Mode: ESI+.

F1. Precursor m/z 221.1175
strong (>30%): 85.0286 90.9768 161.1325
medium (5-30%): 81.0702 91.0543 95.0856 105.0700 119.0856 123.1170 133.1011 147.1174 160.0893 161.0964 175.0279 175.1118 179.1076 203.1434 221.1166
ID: Composition C13H17O3+; not identified further. It comes off at 5.5 min.
Annotated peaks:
221.1166: C13H17O3+ (precursor)
179.1076: C11H15O2+ (loss of C2H2O)
175.1118: C12H15O+ (loss of CH2O2)
161.0964: C11H13O+ (loss of C2H4O2)
147.1174: C11H15+ (loss of C2H2O3)
133.1011: C10H13+ (loss of C3H4O3)
123.1170: C9H15+ (loss of C4H2O3)
119.0856: C9H11+
105.0700: C8H9+
95.0856: C7H11+
91.0543: C7H7+
85.0286: C4H5O2+
81.0702: C6H9+

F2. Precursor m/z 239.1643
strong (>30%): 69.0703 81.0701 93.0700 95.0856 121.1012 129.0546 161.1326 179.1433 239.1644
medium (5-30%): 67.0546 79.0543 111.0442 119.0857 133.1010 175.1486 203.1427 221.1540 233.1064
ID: Composition C14H23O3+; not identified further. It comes off at 5.5 min.
Annotated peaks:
239.1644: C14H23O3+ (precursor)
221.1540: C14H21O2+ (loss of H2O)
203.1427: C14H19O+ (loss of 2 H2O)
179.1433: C12H19O+ (loss of C2H4O2)
175.1486: C13H19+ (loss of CH2O2 + H2O)
161.1326: C12H17+ (loss of C2H6O3)
133.1010: C10H13+
129.0546: C6H9O3+
121.1012: C9H13+
119.0857: C9H11+
111.0442: C6H7O2+
95.0856: C7H11+
93.0700: C7H9+
81.0701: C6H9+
79.0543: C6H7+
69.0703: C5H9+
67.0546: C5H7+

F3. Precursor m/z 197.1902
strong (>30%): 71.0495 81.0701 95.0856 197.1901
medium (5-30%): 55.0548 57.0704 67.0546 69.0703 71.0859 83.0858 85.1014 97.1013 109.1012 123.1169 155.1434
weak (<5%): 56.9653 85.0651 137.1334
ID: Composition C13H25O+; not identified further. It comes off at 4.9 min.
Annotated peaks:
197.1901: C13H25O+ (precursor)
155.1434: C10H19O+ (loss of C3H6)
123.1169: C9H15+ (loss of C4H10O)
109.1012: C8H13+ (loss of C5H12O)
97.1013: C7H13+
95.0856: C7H11+
85.1014: C6H13+
85.0651: C5H9O+
83.0858: C6H11+
81.0701: C6H9+
71.0859: C5H11+
71.0495: C4H7O+
69.0703: C5H9+
67.0546: C5H7+
57.0704: C4H9+
55.0548: C4H7+

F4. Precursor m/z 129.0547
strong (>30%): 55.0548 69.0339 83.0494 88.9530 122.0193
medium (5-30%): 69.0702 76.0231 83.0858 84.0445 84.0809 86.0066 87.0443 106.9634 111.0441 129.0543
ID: C6H9O3+; most likely C6H8O3 as [M+H]+. No structure assigned. It comes off at 5.5 min.
Structure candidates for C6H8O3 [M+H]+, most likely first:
2-Acetylbutyrolactone, CC(=O)C1CCOC1=O (15%)
5-acetyloxolan-2-one, CC(=O)C1CCC(=O)O1 (6%)
3,3a,4,6a-tetrahydro-2H-furo[2,3-b]furan-5-one, O=C1CC2CCOC2O1 (6%)
none of these (73%)
Annotated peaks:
129.0543: C6H9O3+ (precursor)
111.0441: C6H7O2+ (loss of H2O)
87.0443: C4H7O2+ (loss of C2H2O)
83.0494: C5H7O+ (loss of CH2O2)
69.0339: C4H5O+ (loss of C2H4O2)
55.0548: C4H7+ (loss of C2H2O3)

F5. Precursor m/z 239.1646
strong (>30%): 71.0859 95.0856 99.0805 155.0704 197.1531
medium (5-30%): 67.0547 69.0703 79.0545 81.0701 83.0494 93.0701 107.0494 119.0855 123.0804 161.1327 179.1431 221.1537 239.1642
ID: Composition C14H23O3+; not identified further. It comes off at 4.7 min.
Annotated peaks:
239.1642: C14H23O3+ (precursor)
221.1537: C14H21O2+ (loss of H2O)
197.1531: C12H21O2+ (loss of C2H2O)
179.1431: C12H19O+ (loss of C2H4O2)
161.1327: C12H17+ (loss of C2H6O3)
155.0704: C8H11O3+ (loss of C6H12)
123.0804: C8H11O+
119.0855: C9H11+
107.0494: C7H7O+
99.0805: C6H11O+
95.0856: C7H11+
93.0701: C7H9+
83.0494: C5H7O+
81.0701: C6H9+
79.0545: C6H7+
71.0859: C5H11+
69.0703: C5H9+
67.0547: C5H7+

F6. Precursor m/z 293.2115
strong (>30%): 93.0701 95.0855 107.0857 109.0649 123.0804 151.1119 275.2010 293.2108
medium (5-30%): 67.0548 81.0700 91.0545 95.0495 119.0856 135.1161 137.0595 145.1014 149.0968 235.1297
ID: Composition C18H29O3+; not identified further. It comes off at 4.7 min.
Annotated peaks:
293.2108: C18H29O3+ (precursor)
275.2010: C18H27O2+ (loss of H2O)
151.1119: C10H15O+
149.0968: C10H13O+
145.1014: C11H13+
137.0595: C8H9O2+
135.1161: C10H15+
123.0804: C8H11O+
119.0856: C9H11+
109.0649: C7H9O+
107.0857: C8H11+
95.0855: C7H11+
95.0495: C6H7O+
93.0701: C7H9+
91.0545: C7H7+
81.0700: C6H9+
67.0548: C5H7+

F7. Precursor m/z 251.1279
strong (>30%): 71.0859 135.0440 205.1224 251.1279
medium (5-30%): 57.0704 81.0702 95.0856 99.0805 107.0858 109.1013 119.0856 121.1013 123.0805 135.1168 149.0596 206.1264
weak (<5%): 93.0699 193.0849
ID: C14H19O4+; most likely C14H18O4 as [M+H]+. No structure assigned. It comes off at 5.0 min.
Annotated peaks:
251.1279: C14H19O4+ (precursor)
205.1224: C13H17O2+ (loss of CH2O2)
149.0596: C9H9O2+
135.1168: C10H15+
135.0440: C8H7O2+
123.0805: C8H11O+
121.1013: C9H13+
119.0856: C9H11+
109.1013: C8H13+
107.0858: C8H11+
99.0805: C6H11O+
95.0856: C7H11+
93.0699: C7H9+
81.0702: C6H9+
71.0859: C5H11+
57.0704: C4H9+

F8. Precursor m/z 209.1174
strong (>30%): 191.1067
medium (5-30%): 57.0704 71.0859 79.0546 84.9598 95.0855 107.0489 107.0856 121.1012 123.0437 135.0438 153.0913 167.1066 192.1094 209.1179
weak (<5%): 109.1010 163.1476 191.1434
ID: Composition C12H17O3+; not identified further. It comes off at 5.7 min.
Annotated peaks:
209.1179: C12H17O3+ (precursor)
191.1067: C12H15O2+ (loss of H2O)
167.1066: C10H15O2+ (loss of C2H2O)
153.0913: C9H13O2+ (loss of C3H4O)
135.0438: C8H7O2+ (loss of C4H10O)
123.0437: C7H7O2+ (loss of C5H10O)
121.1012: C9H13+ (loss of C3H4O3)
109.1010: C8H13+
107.0856: C8H11+
107.0489: C7H7O+
95.0855: C7H11+
79.0546: C6H7+
71.0859: C5H11+
57.0704: C4H9+

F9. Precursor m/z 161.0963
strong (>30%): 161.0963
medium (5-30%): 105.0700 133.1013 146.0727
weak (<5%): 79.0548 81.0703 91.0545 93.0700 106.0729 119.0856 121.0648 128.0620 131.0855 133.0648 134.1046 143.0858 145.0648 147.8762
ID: Composition C11H13O+; not identified further. It comes off at 5.1 min.
Annotated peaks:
161.0963: C11H13O+ (precursor)
146.0727: C10H10O+•
145.0648: C10H9O+ (loss of CH4)
143.0858: C11H11+ (loss of H2O)
133.1013: C10H13+ (loss of CO)
133.0648: C9H9O+ (loss of C2H4)
131.0855: C10H11+ (loss of CH2O)
121.0648: C8H9O+ (loss of C3H4)
119.0856: C9H11+ (loss of C2H2O)
105.0700: C8H9+ (loss of C3H4O)
93.0700: C7H9+ (loss of C4H4O)
91.0545: C7H7+ (loss of C4H6O)
81.0703: C6H9+ (loss of C5H4O)
79.0548: C6H7+ (loss of C5H6O)

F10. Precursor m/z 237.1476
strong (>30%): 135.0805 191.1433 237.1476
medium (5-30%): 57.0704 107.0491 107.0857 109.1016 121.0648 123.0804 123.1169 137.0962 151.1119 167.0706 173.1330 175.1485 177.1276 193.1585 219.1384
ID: Composition C14H21O3+; not identified further. It comes off at 4.8 min.
Annotated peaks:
237.1476: C14H21O3+ (precursor)
219.1384: C14H19O2+ (loss of H2O)
193.1585: C13H21O+ (loss of CO2)
191.1433: C13H19O+ (loss of CH2O2)
177.1276: C12H17O+ (loss of C2H4O2)
175.1485: C13H19+ (loss of CH2O3)
173.1330: C13H17+ (loss of CH2O2 + H2O)
167.0706: C9H11O3+ (loss of C5H10)
151.1119: C10H15O+ (loss of C4H6O2)
137.0962: C9H13O+
135.0805: C9H11O+
123.1169: C9H15+
123.0804: C8H11O+
121.0648: C8H9O+
109.1016: C8H13+
107.0857: C8H11+
107.0491: C7H7O+
57.0704: C4H9+

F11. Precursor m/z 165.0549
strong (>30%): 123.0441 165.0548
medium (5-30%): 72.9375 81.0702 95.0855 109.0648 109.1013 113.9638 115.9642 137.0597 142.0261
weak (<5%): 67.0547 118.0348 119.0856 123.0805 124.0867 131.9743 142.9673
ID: Composition C9H9O3+; not identified further. It comes off at 5.1 min.
Annotated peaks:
165.0548: C9H9O3+ (precursor)
137.0597: C8H9O2+ (loss of CO)
123.0441: C7H7O2+ (loss of C2H2O)
109.0648: C7H9O+ (loss of C2O2)
81.0702: C6H9+ (loss of C3O3)
67.0547: C5H7+ (loss of C4H2O3)

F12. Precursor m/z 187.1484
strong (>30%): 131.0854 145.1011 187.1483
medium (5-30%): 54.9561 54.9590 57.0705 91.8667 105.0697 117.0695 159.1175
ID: Composition C14H19+; not identified further. It comes off at 5.1 min.
Annotated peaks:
187.1483: C14H19+ (precursor)
159.1175: C12H15+ (loss of C2H4)
145.1011: C11H13+ (loss of C3H6)
131.0854: C10H11+ (loss of C4H8)
117.0695: C9H9+ (loss of C5H10)
105.0697: C8H9+ (loss of C6H10)
57.0705: C4H9+

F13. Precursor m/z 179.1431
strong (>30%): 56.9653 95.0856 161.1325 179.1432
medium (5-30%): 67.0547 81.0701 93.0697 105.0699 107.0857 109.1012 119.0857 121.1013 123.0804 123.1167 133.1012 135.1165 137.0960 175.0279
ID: Composition C12H19O+; not identified further. It comes off at 5.4 min.
Annotated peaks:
179.1432: C12H19O+ (precursor)
161.1325: C12H17+ (loss of H2O)
137.0960: C9H13O+ (loss of C3H6)
135.1165: C10H15+ (loss of C2H4O)
133.1012: C10H13+ (loss of C2H6O)
123.1167: C9H15+ (loss of C3H4O)
123.0804: C8H11O+ (loss of C4H8)
121.1013: C9H13+ (loss of C3H6O)
119.0857: C9H11+ (loss of C3H8O)
109.1012: C8H13+ (loss of C4H6O)
107.0857: C8H11+ (loss of C4H8O)
105.0699: C8H9+ (loss of C4H10O)
95.0856: C7H11+ (loss of C5H8O)
93.0697: C7H9+ (loss of C5H10O)
81.0701: C6H9+ (loss of C6H10O)
67.0547: C5H7+

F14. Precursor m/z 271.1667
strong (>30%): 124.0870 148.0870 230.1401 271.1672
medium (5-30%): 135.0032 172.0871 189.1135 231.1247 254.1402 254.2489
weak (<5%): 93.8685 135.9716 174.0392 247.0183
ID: Ion formula probably C14H19N6+. It comes off at 11.8 min.
Annotated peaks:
271.1672: C14H19N6+ (precursor)
254.1402: C14H16N5+ (loss of NH3)
230.1401: C12H16N5+ (loss of C2H3N)
189.1135: C10H13N4+ (loss of C4H6N2)
172.0871: C10H10N3+ (loss of C4H9N3)
148.0870: C8H10N3+
124.0870: C6H10N3+

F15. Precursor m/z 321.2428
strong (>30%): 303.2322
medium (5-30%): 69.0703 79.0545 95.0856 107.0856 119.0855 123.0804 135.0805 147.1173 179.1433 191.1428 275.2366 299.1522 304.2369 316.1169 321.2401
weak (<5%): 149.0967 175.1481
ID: Composition C20H33O3+; not identified further. It comes off at 5.3 min.
Annotated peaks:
321.2401: C20H33O3+ (precursor)
303.2322: C20H31O2+ (loss of H2O)
275.2366: C19H31O+ (loss of CH2O2)
191.1428: C13H19O+
179.1433: C12H19O+
175.1481: C13H19+
149.0967: C10H13O+
147.1173: C11H15+
135.0805: C9H11O+
123.0804: C8H11O+
119.0855: C9H11+
107.0856: C8H11+
95.0856: C7H11+
79.0545: C6H7+
69.0703: C5H9+

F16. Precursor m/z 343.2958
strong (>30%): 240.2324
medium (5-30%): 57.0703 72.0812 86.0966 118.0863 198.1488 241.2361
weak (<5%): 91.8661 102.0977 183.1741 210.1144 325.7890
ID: Composition C19H39N2O3+; not identified further. Class: Carboxylic acids and derivatives. It comes off at 4.9 min.
Annotated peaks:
240.2324: C15H30NO+
198.1488: C11H20NO2+
118.0863: C5H12NO2+
86.0966: C5H12N+
72.0812: C4H10N+
57.0703: C4H9+

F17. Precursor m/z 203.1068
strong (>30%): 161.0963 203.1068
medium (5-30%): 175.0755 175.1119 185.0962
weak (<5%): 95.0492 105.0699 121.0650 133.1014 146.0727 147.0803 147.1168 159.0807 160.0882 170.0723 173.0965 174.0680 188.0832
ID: Composition C13H15O2+; not identified further. It comes off at 5.1 min.
Annotated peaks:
203.1068: C13H15O2+ (precursor)
185.0962: C13H13O+ (loss of H2O)
175.1119: C12H15O+ (loss of CO)
175.0755: C11H11O2+ (loss of C2H4)
173.0965: C12H13O+ (loss of CH2O)
161.0963: C11H13O+ (loss of C2H2O)
159.0807: C11H11O+ (loss of C2H4O)
147.1168: C11H15+ (loss of C2O2)
147.0803: C10H11O+ (loss of C3H4O)
133.1014: C10H13+ (loss of C3H2O2)
121.0650: C8H9O+ (loss of C5H6O)
95.0492: C6H7O+

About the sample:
Species: Pseudomonas psychrophila
Mass spectrometer: Q Exactive
Preparation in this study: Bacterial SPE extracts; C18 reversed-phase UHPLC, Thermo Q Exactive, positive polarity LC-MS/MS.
Sample metadata: method: C18 RP, positive, Q Exactive
Data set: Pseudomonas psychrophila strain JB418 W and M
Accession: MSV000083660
